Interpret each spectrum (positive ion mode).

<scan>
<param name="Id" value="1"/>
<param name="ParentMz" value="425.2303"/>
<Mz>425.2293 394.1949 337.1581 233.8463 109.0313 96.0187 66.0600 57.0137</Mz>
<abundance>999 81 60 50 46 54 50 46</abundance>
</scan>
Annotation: Unknown. Energy setting: 27.5.

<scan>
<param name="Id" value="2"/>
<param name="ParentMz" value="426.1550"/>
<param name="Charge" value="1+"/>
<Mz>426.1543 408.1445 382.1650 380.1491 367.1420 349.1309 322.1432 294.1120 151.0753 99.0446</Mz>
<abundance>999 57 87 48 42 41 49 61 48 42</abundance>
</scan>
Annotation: Peaks explained: 408.1445 C23H22NO6+, 382.1650 C22H24NO5+, 322.1432 C20H20NO3+, 294.1120 C18H16NO3+. Ion C23H24NO7+, likely [M+H]+ of C23H23NO7; structure open. Energy setting: 27.5.

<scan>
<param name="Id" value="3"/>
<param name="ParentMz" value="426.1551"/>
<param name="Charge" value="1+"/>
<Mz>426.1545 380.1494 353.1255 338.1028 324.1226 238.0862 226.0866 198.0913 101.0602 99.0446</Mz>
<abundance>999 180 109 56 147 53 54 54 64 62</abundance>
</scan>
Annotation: Ion C23H24NO7+, likely [M+H]+ of C23H23NO7; structure open. Energy setting: 27.5.
Structure candidates for C23H23NO7 [M+H]+, most likely first: COc1cccc(C=C2Oc3cc(OCC(=O)NC(C(=O)O)C(C)C)ccc3C2=O)c1: 11%; COc1ccc(-c2cc(=O)oc3cc(OCC(=O)NC(C(=O)O)C(C)C)ccc23)cc1: 4%; other: 85%

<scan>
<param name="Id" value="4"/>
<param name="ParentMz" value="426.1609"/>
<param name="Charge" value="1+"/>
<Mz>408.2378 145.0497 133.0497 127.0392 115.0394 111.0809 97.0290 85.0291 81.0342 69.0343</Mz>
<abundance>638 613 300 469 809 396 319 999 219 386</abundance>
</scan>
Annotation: Ion C16H28NO12+, likely [M+NH4]+ of C16H24O12; structure open. Energy setting: 27.5.

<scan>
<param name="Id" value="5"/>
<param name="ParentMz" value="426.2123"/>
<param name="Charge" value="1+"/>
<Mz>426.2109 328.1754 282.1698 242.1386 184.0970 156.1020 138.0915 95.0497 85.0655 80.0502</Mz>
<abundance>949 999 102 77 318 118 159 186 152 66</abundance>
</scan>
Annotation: Ion formula probably C21H32NO8+. Energy setting: 27.5.

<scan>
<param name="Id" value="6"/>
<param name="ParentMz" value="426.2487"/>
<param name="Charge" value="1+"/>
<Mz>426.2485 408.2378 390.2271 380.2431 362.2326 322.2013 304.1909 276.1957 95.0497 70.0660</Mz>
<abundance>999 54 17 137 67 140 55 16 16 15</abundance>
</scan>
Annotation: Fragments: 380.2431 C21H34NO5+, 362.2326 C21H32NO4+, 322.2013 C18H28NO4+. Ion formula C22H36NO7+; adduct and structure open. Energy setting: 27.5.

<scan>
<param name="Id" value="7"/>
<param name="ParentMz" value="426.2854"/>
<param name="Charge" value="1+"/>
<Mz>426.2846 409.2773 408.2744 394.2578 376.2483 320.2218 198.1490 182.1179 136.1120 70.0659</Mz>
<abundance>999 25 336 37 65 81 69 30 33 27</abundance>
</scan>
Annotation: Ion C23H40NO6+, likely [M+H]+ of C23H39NO6; structure open. Energy setting: 27.5.

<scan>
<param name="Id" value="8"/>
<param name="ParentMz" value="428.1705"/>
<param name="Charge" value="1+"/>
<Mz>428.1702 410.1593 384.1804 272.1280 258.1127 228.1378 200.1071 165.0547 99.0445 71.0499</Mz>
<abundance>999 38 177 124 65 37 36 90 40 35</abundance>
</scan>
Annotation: Main product ions: 410.1593 C23H24NO6+, 384.1804 C22H26NO5+, 272.1280 C16H18NO3+, 258.1127 C15H16NO3+, 165.0547 C9H9O3+, 99.0445 C5H7O2+. Ion C23H26NO7+, likely [M+H]+ of C23H25NO7; structure open. Energy setting: 27.5.

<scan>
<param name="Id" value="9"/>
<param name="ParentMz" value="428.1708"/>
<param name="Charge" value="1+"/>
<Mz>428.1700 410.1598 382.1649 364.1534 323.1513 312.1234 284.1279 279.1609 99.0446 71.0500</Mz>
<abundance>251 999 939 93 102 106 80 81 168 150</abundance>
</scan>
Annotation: Ion C23H26NO7+, likely [M+H]+ of C23H25NO7; structure open. Energy setting: 27.5.

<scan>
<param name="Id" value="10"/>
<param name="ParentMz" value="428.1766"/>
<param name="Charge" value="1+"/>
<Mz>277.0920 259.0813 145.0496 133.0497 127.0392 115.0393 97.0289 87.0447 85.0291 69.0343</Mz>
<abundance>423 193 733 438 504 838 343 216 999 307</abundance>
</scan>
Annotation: Main product ions: 277.0920 C11H17O8+, 145.0496 C6H9O4+, 133.0497 C5H9O4+, 127.0392 C6H7O3+, 115.0393 C5H7O3+, 85.0291 C4H5O2+. Ion C16H30NO12+, likely [M+NH4]+ of C16H26O12; structure open. Energy setting: 27.5.

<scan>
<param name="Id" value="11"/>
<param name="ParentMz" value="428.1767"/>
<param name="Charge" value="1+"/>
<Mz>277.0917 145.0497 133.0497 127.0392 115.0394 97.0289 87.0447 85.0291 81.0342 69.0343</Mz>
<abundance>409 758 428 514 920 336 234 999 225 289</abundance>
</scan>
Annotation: Ion C16H30NO12+, likely [M+NH4]+ of C16H26O12; structure open. Energy setting: 27.5.

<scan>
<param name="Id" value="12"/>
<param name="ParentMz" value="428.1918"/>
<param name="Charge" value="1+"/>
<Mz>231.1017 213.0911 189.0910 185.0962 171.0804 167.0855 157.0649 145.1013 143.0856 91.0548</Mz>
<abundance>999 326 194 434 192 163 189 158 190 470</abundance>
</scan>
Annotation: Main product ions: 231.1017 C14H15O3+, 185.0962 C13H13O+, 91.0548 C7H7+. Ion C20H30NO9+, likely [M+NH4]+ of C20H26O9; structure open. Energy setting: 27.5.

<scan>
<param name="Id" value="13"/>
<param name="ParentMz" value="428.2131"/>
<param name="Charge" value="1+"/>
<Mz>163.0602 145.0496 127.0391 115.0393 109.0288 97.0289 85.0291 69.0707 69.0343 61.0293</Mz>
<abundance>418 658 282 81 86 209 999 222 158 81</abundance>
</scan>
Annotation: Ion C17H34NO11+, likely [M+NH4]+ of C17H30O11; structure open. Likely class: Fatty Acyls. Energy setting: 27.5.
Structure candidates for C17H30O11 [M+NH4]+, most likely first: CC(C)=CCOC1OC(COC2OC(CO)C(O)C(O)C2O)C(O)C(O)C1O: 35%; Lentztrehalose B, CC(C)=CCOC1C(CO)OC(OC2OC(CO)C(O)C(O)C2O)C(O)C1O: 3%; other: 62%

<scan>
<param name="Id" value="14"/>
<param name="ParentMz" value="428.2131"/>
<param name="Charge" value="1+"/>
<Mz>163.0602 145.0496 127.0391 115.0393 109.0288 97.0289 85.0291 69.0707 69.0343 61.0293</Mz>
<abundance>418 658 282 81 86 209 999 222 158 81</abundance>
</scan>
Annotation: Ion C17H34NO11+, likely [M+NH4]+ of C17H30O11; structure open. Likely class: Fatty Acyls. Energy setting: 27.5.
Structure candidates for C17H30O11 [M+NH4]+, most likely first: CC(C)=CCOC1OC(COC2OC(CO)C(O)C(O)C2O)C(O)C(O)C1O: 35%; Lentztrehalose B, CC(C)=CCOC1C(CO)OC(OC2OC(CO)C(O)C(O)C2O)C(O)C1O: 3%; other: 62%

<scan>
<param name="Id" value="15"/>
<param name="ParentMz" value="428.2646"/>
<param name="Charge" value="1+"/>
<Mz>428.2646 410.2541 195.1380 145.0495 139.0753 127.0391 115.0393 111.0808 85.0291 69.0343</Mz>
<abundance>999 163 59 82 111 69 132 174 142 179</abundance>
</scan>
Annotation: Ion formula C22H38NO7+; adduct and structure open. Energy setting: 27.5.

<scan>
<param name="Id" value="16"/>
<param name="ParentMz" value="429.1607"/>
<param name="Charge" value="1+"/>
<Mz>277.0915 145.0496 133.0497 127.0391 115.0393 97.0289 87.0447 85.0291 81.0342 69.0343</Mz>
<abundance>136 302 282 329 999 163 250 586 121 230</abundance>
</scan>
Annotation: Main product ions: 115.0393 C5H7O3+, 85.0291 C4H5O2+. Ion C16H29O13+, likely [M+H]+ of C16H28O13; structure open. Energy setting: 27.5.

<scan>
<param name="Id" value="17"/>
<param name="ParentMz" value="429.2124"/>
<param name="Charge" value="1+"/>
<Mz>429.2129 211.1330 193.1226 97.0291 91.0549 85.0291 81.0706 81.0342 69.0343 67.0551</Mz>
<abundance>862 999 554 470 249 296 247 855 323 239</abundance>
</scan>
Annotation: Ion formula C21H33O9+; adduct and structure open. Energy setting: 27.5.

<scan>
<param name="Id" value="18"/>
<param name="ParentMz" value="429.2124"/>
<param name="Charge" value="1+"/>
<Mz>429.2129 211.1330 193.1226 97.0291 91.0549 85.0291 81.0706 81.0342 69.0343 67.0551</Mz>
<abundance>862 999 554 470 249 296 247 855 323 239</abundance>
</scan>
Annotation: Ion formula C21H33O9+; adduct and structure open. Energy setting: 27.5.

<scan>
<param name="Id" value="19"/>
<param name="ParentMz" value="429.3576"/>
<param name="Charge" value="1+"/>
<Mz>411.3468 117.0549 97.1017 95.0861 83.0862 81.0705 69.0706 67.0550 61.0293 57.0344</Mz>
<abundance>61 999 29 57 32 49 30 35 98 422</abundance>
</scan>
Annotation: Ion C25H49O5+, likely [M+H]+ of C25H48O5; structure open. Likely class: Glycerolipids. Energy setting: 27.5.

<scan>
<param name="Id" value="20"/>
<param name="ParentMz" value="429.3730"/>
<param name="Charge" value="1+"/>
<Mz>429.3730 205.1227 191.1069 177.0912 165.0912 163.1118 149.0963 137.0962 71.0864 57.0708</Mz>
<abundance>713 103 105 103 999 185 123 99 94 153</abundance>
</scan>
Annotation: Ion formula C29H49O2+; adduct and structure open. Likely class: Prenol lipids. Energy setting: 27.5.
Structure candidates, most likely first: Cc1c(C)c2c(c(C)c1O)C=CC(C)(CCCC(C)CCCC(C)CCCC(C)C)O2 as [M+H]+: 12%; Tocopherylquinone, CC1=C(C)C(=O)C(CCC(C)(O)CCCC(C)CCCC(C)CCCC(C)C)=C(C)C1=O as [M+H-H2O]+: 9%; Cc1c(C)c2c(c(C)c1O)CCC(C)(CCCC(C)CCCC(C)CCCC(C)(C)O)O2 as [M+H-H2O]+: 4%; 13-hydroxy-alpha-tocopherol, Cc1c(C)c2c(c(C)c1O)CCC(C)(CCCC(C)CCCC(C)CCCC(C)CO)O2 as [M+H-H2O]+: 3%; other: 72%

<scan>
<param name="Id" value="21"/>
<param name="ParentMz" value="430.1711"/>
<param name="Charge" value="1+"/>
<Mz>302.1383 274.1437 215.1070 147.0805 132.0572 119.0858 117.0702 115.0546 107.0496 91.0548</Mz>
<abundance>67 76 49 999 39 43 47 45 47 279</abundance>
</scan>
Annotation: Ion C19H28NO10+; neutral C19H24O10, RDBE 8; structure open. Energy setting: 27.5.

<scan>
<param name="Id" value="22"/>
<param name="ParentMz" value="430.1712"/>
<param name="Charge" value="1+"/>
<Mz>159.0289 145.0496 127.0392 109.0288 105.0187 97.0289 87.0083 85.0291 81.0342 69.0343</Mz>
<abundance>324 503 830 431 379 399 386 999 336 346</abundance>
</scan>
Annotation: Fragment formulas: 145.0496 C6H9O4+, 127.0392 C6H7O3+, 109.0288 C6H5O2+, 97.0289 C5H5O2+, 87.0083 C3H3O3+, 85.0291 C4H5O2+. Ion formula C19H28NO10+; adduct and structure open. Energy setting: 27.5.

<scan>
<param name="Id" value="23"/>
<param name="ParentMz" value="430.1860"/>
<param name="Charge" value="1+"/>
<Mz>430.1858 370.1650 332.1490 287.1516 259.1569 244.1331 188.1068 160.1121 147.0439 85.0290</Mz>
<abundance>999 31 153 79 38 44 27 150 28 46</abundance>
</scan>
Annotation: Peaks explained: 332.1490 C18H22NO5+, 160.1121 C11H14N+, 85.0290 C4H5O2+. Ion C23H28NO7+, likely [M+H]+ of C23H27NO7; structure open. Energy setting: 27.5.
Structure candidates for C23H27NO7 [M+H]+, most likely first: COC1=C(C)C(=O)OC12C(=O)C(C)=C1C(=O)CCCN3C(C4CC(C)C(=O)O4)CCC132 (in silico): 20%; other: 80%

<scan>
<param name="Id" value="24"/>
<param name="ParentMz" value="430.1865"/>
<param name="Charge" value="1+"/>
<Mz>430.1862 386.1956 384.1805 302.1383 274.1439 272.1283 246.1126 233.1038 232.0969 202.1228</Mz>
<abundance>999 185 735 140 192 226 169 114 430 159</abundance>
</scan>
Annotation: Assigned ions: 386.1956 C22H28NO5+, 384.1805 C22H26NO5+, 274.1439 C16H20NO3+, 272.1283 C16H18NO3+, 246.1126 C14H16NO3+, 232.0969 C13H14NO3+. Ion C23H28NO7+, likely [M+H]+ of C23H27NO7; structure open. Energy setting: 27.5.
Structure candidates for C23H27NO7 [M+H]+, most likely first: COC1=C(C)C(=O)OC1=C1OC23OC4CC(C2C1C)N1CCC3C41C=CCCC(=O)O (in silico): 13%; other: 87%

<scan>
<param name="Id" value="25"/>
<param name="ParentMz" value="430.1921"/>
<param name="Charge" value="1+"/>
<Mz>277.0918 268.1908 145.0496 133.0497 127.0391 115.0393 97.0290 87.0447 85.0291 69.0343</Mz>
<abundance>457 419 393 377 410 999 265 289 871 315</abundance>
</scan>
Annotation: Ion formula C16H32NO12+; adduct and structure open. Energy setting: 27.5.

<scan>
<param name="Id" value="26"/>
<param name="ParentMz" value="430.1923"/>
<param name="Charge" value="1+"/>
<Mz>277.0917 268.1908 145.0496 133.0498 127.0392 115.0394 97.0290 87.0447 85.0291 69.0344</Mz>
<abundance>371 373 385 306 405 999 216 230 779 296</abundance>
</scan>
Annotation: Assigned ions: 115.0394 C5H7O3+, 85.0291 C4H5O2+. Ion formula C16H32NO12+; adduct and structure open. Energy setting: 27.5.

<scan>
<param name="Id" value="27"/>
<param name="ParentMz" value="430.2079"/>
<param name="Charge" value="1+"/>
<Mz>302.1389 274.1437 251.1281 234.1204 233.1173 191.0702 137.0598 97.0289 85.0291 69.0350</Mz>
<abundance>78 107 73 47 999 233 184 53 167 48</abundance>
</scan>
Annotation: Ion C20H32NO9+, likely [M+NH4]+ of C20H28O9; structure open. Energy setting: 27.5.

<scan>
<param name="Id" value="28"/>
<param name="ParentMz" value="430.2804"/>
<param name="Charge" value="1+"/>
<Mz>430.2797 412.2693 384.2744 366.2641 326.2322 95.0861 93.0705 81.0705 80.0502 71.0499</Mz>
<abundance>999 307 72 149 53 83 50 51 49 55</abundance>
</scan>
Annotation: Ion formula C22H40NO7+; adduct and structure open. Energy setting: 27.5.

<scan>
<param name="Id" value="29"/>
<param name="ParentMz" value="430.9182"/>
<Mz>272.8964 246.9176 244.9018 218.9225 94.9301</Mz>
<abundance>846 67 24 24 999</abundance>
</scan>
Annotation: Not annotated. Energy setting: 27.5.

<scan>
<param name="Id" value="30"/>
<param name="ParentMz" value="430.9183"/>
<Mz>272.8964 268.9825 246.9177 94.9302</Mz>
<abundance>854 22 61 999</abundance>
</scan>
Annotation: Unknown. Energy setting: 27.5.

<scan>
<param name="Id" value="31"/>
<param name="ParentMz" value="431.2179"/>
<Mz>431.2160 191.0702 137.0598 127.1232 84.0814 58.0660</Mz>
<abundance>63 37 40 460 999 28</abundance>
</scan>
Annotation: Unassigned. Energy setting: 27.5.

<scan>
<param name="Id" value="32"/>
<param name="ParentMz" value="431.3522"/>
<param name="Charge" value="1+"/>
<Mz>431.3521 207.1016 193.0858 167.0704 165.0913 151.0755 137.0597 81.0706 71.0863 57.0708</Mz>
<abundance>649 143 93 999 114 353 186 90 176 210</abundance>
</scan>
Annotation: Ion formula C28H47O3+; adduct and structure open. Energy setting: 27.5.

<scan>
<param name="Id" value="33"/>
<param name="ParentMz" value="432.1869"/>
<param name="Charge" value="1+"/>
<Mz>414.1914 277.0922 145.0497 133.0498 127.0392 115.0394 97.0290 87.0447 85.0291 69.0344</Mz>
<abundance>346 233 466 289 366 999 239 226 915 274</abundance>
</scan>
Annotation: Ion C19H30NO10+, likely [M+NH4]+ of C19H26O10; structure open. Energy setting: 27.5.
Structure candidates for C19H26O10 [M+NH4]+, most likely first: Ptelatoside A, C=Cc1ccc(OC2OC(COC3OCC(O)C(O)C3O)C(O)C(O)C2O)cc1: 18%; C=Cc1ccc(OC2OC(COC3OCC(O)(CO)C3O)C(O)C(O)C2O)cc1: 10%; other: 72%

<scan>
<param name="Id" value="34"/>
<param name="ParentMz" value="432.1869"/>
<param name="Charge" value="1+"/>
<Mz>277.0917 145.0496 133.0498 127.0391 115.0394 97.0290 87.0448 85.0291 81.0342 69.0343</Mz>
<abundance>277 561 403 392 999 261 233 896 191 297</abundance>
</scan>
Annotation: Ion C19H30NO10+, likely [M+NH4]+ of C19H26O10; structure open. Energy setting: 27.5.
Structure candidates for C19H26O10 [M+NH4]+, most likely first: Ptelatoside A, C=Cc1ccc(OC2OC(COC3OCC(O)C(O)C3O)C(O)C(O)C2O)cc1: 18%; C=Cc1ccc(OC2OC(COC3OCC(O)(CO)C3O)C(O)C(O)C2O)cc1: 10%; other: 72%

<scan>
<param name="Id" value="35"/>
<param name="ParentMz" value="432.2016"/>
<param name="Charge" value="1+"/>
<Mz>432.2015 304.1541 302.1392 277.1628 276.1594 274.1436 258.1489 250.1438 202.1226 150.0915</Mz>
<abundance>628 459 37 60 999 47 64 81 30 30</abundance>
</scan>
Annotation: Ion formula C23H30NO7+; adduct and structure open. Energy setting: 27.5.

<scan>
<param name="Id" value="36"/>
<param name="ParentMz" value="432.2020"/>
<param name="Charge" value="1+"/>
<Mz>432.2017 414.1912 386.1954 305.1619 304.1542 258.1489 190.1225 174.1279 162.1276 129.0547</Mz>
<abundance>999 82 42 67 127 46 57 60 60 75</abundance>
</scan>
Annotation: Fragment formulas: 414.1912 C23H28NO6+, 304.1542 C17H22NO4+, 162.1276 C11H16N+. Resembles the [M+H]+ spectrum of Protostemotinine (COC1=C(C)C(=O)OC12C(=O)C(C)=C1CCCCN3C(C4CC(C)C(=O)O4)CCC132, m/z 416.2068); the precursor differs by +O. (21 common, 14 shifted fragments) That gives C23H29NO7 ([M+H]+). The link is tentative. Energy setting: 27.5.

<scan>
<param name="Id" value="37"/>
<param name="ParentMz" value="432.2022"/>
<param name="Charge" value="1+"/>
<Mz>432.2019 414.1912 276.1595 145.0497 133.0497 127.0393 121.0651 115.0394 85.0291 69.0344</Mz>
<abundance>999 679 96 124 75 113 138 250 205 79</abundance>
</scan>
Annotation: Ion formula C23H30NO7+; adduct and structure open. Energy setting: 27.5.

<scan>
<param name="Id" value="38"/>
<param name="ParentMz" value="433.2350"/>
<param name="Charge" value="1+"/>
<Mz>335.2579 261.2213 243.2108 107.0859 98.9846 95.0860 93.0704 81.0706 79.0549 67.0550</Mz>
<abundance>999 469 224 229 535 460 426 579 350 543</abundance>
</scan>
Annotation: Fragment formulas: 335.2579 C21H35O3+, 98.9846 H4O4P+, 81.0706 C6H9+, 67.0550 C5H7+. Ion C21H38O7P+, likely [M+H]+ of C21H37O7P; structure open. Likely class: Glycerophospholipids. Energy setting: 27.5.

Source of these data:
Organism listed for the study: Stemona japonica
MS platform: Q Exactive
Project: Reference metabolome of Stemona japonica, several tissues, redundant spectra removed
